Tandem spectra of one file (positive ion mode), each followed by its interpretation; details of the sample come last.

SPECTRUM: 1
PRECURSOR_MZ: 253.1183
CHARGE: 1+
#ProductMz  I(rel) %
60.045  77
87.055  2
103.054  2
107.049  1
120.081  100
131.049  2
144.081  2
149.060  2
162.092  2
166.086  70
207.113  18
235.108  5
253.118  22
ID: Losses: H2O (water) to 235.108, CH2O2 (formic acid (or H2O + CO)) to 207.113, C3H5NO2 (a serine residue) to 166.086. Marker ions: 120.081 phenylalanine immonium. Level 3: C12H16N2O4 | [M+H]+ | Ser-phe or isomer | c1ccc(CC(NC(=O)C(N)CO)C(=O)O)cc1. Compound class: Organic acids and derivatives / Carboxylic acids and derivatives. RT 172 s.

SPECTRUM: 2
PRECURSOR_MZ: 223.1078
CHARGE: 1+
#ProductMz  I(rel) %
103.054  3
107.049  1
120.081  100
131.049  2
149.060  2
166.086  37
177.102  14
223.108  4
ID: Losses: CH2O2 (formic acid (or H2O + CO)) to 177.102. Marker ions: 120.081 phenylalanine immonium. [M+H]+ of Glycyl-L-phenylalanine (C11H14N2O3); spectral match. NCC(=O)NC(Cc1ccccc1)C(=O)O. (Organic acids and derivatives > Carboxylic acids and derivatives). RT 182 s.

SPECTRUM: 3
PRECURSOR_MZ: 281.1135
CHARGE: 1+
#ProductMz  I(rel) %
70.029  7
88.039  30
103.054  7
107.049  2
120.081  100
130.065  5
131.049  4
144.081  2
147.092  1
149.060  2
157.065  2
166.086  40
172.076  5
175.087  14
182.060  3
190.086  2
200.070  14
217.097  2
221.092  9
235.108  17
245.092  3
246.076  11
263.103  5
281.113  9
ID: Losses: CH2O2 (formic acid (or H2O + CO)) to 235.108. Marker ions: 120.081 phenylalanine immonium. Neutral formula C13H16N2O5 ([M+H]+); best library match Asp-Phe, SMILES NC(CC(=O)O)C(O)=NC(Cc1ccccc1)C(=O)O. Compound class: Organic acids and derivatives / Carboxylic acids and derivatives. RT 189 s.

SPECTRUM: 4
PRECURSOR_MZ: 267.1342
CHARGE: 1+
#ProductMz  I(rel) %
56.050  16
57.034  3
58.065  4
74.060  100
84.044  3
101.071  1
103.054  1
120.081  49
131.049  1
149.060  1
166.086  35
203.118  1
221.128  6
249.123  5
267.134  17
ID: The precursor loses H2O (water) to 249.123, CH2O2 (formic acid (or H2O + CO)) to 221.128. Characteristic ions: 120.081 phenylalanine immonium. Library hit: H-Thr-Phe-OH; C13H18N2O4; [M+H]+; CC(O)C(N)C(=O)NC(Cc1ccccc1)C(=O)O. (Organic acids and derivatives > Carboxylic acids and derivatives). RT 189 s.

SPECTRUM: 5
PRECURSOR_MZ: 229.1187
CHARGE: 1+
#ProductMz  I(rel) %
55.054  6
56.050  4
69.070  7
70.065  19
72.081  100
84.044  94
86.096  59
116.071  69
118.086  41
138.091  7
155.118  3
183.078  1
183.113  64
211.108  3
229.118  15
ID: Main product ions: 116.071 C5H10NO2+, 84.044 C4H6NO+, 72.081 C4H10N+. C10H17N2O4+; most likely C10H16N2O4 as [M+H]+. No structure assigned. Likely class: Carboxylic acids and derivatives. Estimated probability 0.89. RT 194 s.
Possible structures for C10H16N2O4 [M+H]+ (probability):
- Pyroglutamylvaline, CC(C)C(NC(=O)C1CCC(=O)N1)C(=O)O 24%
- Hydroxyprolyl-Proline, O=C(O)C1CCCN1C(=O)C1CC(O)CN1 3%
- CC(C)C(N)C(=O)N1C(=O)CCC1C(=O)O 3%
- something else 70%

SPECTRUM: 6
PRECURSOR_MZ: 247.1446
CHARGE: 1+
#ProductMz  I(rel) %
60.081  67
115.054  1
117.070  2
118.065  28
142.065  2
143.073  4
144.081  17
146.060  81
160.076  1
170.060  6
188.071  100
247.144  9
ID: Fragment formulas: 188.071 C11H10NO2+, 170.060 C11H8NO+, 146.060 C9H8NO+, 144.081 C10H10N+, 118.065 C8H8N+, 60.081 C3H10N+. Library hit: Hypaphorine; C14H18N2O2; [M+H]+; C[N+](C)(C)C(Cc1c[nH]c2ccccc12)C(=O)[O-]. Class: Organic acids and derivatives > Carboxylic acids and derivatives. RT 202 s.

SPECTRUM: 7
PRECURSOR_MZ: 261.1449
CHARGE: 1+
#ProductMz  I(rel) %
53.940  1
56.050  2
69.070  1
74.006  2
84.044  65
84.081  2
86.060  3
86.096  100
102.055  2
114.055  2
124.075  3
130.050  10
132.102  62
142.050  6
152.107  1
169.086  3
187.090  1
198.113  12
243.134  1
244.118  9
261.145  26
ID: Characteristic ions: 86.096 leucine/isoleucine immonium. gamma-Glutamylleucine, C11H20N2O5, [M+H]+, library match (level 2). SMILES CC(C)CC(N=C(O)CCC(N)C(=O)O)C(=O)O Isomers are not excluded. Belongs to Carboxylic acids and derivatives. RT 202 s.

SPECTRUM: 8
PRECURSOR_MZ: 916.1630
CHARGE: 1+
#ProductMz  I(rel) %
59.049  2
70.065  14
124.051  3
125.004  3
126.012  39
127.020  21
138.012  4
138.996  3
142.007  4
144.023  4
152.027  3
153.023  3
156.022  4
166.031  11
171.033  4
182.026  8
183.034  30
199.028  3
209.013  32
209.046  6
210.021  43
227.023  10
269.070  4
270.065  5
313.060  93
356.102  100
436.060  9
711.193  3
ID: Unassigned. RT 208 s.

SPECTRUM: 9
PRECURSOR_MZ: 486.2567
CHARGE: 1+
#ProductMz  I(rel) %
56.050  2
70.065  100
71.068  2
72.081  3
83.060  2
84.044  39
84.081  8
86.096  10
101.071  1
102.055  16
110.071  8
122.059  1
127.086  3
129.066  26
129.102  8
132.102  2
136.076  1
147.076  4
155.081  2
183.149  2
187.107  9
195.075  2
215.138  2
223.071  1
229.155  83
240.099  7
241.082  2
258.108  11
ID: Assigned ions: 258.108 C10H16N3O5+, 229.155 C11H21N2O3+, 129.066 C5H9N2O2+, 102.055 C4H8NO2+, 84.044 C4H6NO+, 70.065 C4H8N+. The ion is C21H36N5O8+. Estimated probability 1.00. RT 212 s.

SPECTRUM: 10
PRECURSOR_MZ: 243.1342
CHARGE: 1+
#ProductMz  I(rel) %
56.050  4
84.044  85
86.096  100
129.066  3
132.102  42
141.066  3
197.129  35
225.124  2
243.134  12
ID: Fragment formulas: 132.102 C6H14NO2+, 86.096 C5H12N+, 84.044 C4H6NO+. The ion is C11H19N2O4+. Likely class: Carboxylic acids and derivatives. Estimated probability 1.00. RT 236 s.

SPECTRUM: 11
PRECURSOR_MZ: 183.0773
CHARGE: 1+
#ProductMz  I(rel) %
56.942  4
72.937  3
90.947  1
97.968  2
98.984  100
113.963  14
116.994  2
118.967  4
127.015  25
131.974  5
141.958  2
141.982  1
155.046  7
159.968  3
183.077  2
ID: Assigned ions: 155.046 C4H12O4P+, 127.015 C2H8O4P+, 98.984 H4O4P+. Triethyl phosphate, CCOP(=O)(OCC)OCC; C6H15O4P, [M+H]+. No standard was run. Likely class: Organic phosphoric acids and derivatives. Estimated probability 0.97. RT 291 s.
Possible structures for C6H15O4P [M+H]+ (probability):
- Triethyl phosphate, CCOP(=O)(OCC)OCC 97%
- something else 3%

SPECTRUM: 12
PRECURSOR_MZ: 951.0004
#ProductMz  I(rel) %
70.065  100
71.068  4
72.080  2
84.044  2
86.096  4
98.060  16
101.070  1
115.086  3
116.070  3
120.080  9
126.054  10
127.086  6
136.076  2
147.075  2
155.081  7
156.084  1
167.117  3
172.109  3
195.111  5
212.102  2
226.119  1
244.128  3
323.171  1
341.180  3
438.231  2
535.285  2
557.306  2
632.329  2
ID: Unknown. RT 294 s.

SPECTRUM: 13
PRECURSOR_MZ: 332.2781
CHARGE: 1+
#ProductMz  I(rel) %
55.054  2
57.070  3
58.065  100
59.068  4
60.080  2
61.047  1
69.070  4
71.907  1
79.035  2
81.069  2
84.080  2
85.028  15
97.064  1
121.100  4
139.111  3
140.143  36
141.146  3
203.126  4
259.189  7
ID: Main product ions: 259.189 C14H27O4+, 85.028 C4H5O2+. The ion is C18H38NO4+. Likely class: Fatty Acyls. Estimated probability 1.00. RT 305 s.

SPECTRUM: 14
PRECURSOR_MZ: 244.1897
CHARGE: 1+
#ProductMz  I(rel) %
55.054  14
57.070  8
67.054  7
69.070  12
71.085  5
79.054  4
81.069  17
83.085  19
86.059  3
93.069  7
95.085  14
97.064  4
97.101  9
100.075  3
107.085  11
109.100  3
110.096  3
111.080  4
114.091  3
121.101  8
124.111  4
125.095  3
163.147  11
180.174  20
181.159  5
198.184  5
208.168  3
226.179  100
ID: Fragment formulas: 226.179 C13H24NO2+, 180.174 C12H22N+, 95.085 C7H11+, 83.085 C6H11+, 81.069 C6H9+, 55.054 C4H7+. C13H26NO3+; most likely C13H25NO3 as [M+H]+. No structure assigned. Likely class: Fatty Acyls. Estimated probability 0.98. RT 328 s.
Possible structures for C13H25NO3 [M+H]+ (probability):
- 13-amino-13-oxotridecanoic acid, NC(=O)CCCCCCCCCCCC(=O)O (in silico) 21%
- something else 79%

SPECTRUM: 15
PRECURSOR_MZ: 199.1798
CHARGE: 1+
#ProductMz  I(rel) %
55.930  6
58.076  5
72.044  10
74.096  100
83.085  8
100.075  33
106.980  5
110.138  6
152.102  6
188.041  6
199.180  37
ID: Peaks explained: 100.075 C5H10NO+, 74.096 C4H12N+. C11H23N2O+; most likely C11H22N2O as [M+H]+. No structure assigned. Likely class: Organic carbonic acids and derivatives. Estimated probability 0.94. RT 347 s.
Possible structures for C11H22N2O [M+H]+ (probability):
- 3-cyclohexyl-1,1-diethylurea, CCN(CC)C(=O)NC1CCCCC1 20%
- something else 80%

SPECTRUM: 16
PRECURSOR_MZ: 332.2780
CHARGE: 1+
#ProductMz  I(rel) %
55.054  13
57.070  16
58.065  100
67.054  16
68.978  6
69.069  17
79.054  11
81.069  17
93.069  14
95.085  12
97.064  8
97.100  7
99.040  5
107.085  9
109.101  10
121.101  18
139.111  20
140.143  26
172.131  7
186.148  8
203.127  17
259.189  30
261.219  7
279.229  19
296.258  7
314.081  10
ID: Fragments: 259.189 C14H27O4+, 139.111 C9H15O+. The ion is C18H38NO4+. Likely class: Fatty Acyls. Estimated probability 1.00. RT 349 s.

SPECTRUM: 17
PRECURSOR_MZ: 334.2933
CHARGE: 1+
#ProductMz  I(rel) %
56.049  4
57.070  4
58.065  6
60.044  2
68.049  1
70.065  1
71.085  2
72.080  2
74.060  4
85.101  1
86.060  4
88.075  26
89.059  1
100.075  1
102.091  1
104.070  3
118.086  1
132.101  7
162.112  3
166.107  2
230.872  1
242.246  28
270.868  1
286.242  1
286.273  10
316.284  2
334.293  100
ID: Peaks explained: 286.273 C17H36NO2+, 242.246 C15H32NO+, 88.075 C4H10NO+. The ion is C18H40NO4+. Likely class: Organonitrogen compounds. Estimated probability 0.97. RT 363 s.

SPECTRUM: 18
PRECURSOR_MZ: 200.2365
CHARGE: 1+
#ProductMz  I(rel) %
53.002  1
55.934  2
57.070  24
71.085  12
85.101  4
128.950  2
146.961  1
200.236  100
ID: Peaks explained: 85.101 C6H13+, 71.085 C5H11+, 57.070 C4H9+. The ion is C13H30N+. Likely class: Organonitrogen compounds. Estimated probability 1.00. RT 367 s.

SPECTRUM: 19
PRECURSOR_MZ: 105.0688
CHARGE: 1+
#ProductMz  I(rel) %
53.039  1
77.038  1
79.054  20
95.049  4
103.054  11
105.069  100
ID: Assigned ions: 79.054 C6H7+, 77.038 C6H5+, 53.039 C4H5+. The ion is C8H9+. Estimated probability 0.92. RT 375 s.

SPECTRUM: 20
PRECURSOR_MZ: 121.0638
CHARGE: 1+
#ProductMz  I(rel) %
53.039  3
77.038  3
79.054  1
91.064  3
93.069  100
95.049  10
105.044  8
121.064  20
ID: Assigned ions: 95.049 C6H7O+, 93.069 C7H9+. The ion is C8H9O+. Estimated probability 1.00. RT 375 s.

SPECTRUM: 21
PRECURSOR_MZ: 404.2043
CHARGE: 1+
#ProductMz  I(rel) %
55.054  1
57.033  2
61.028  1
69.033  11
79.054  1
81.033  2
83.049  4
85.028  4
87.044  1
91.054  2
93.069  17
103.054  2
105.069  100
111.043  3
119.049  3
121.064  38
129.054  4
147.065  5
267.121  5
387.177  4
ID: Fragment formulas: 121.064 C8H9O+, 105.069 C8H9+, 93.069 C7H9+. C22H30NO6+; most likely C22H26O6 as [M+NH4]+. No structure assigned. Estimated probability 0.97. RT 377 s.
Possible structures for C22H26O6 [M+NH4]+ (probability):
- Cc1ccc(C2OC3COC(c4ccc(C)cc4)OC3C(C(O)CO)O2)cc1 47%
- Cc1ccc(C2OCC(C(O)C(O)C3COC(c4ccc(C)cc4)O3)O2)cc1 9%
- Cc1ccccc1C1OC2COC(c3ccccc3C)OC2C(C(O)CO)O1 4%
- Cc1ccc(C2OCC(C3OC(c4ccc(C)cc4)OC3C(O)CO)O2)cc1 3%
- something else 37%

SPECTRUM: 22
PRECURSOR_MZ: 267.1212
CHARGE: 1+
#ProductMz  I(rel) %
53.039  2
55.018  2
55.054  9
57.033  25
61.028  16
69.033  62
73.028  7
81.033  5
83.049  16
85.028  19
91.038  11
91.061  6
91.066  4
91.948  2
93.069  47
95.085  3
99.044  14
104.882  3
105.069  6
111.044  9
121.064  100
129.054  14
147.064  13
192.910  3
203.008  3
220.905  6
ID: Peaks explained: 121.064 C8H9O+, 69.033 C4H5O+. The ion is C14H19O5+. Estimated probability 1.00. RT 377 s.
Possible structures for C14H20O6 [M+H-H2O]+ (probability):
- Cc1ccc(C2OC(CO)C(O)C(C(O)CO)O2)cc1 6%
- Cc1ccc(C2OCC(O)C(C(O)C(O)CO)O2)cc1 6%
- something else 88%

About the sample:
Source: Homo sapiens
Acquired on: Q Exactive
Clinical group: cystic fibrosis
Treatment: before Trikafta
Dataset: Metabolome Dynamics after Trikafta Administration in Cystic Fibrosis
Keywords: Cystic fibrosis, TRIKAFTA
